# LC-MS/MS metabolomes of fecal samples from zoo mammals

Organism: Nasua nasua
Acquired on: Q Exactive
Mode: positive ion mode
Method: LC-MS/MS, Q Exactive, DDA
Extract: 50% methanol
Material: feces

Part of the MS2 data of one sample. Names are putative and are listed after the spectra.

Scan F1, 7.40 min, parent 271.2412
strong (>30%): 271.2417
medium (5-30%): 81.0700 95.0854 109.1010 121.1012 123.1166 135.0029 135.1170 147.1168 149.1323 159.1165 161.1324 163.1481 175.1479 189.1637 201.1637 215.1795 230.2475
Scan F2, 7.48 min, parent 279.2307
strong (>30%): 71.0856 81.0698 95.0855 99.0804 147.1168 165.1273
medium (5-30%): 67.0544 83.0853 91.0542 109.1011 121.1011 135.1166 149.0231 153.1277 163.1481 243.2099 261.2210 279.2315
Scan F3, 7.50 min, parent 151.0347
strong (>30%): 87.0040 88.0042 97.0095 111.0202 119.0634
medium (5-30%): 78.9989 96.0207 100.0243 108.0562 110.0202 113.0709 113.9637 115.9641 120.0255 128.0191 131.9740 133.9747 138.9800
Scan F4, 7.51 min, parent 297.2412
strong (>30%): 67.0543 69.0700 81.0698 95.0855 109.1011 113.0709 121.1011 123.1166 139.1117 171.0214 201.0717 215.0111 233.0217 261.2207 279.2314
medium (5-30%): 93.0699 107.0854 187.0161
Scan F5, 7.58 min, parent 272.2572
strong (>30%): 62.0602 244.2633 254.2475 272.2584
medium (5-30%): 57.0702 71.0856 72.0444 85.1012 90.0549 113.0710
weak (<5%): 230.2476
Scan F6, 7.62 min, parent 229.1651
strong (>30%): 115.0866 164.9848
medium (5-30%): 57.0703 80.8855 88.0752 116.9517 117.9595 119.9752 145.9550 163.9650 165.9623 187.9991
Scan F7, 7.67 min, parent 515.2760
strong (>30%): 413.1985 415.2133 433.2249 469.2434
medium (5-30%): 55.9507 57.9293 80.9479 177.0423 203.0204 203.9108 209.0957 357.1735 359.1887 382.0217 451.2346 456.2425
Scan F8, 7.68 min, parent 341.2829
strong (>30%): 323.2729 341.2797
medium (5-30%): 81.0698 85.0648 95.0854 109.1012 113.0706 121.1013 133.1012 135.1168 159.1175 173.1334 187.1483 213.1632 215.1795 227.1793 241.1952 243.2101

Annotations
F1 (271.2412): Ion formula C20H31+; adduct and structure open.
F2 (279.2307): Ion formula C18H31O2+; adduct and structure open.
F3 (151.0347): Unassigned.
F4 (297.2412): Ion formula C18H33O3+; adduct and structure open.
F5 (272.2572): Likely formula C16H33NO2 ([M+H]+, ion C16H34NO2+). (p = 0.86)
F6 (229.1651): Fragments: 115.0866 C5H11N2O+, 88.0752 C4H10NO+, 57.0703 C4H9+. Ion formula C10H21N4O2+; adduct and structure open. (p = 0.99)
F7 (515.2760): Unknown.
F8 (341.2829): No annotation.
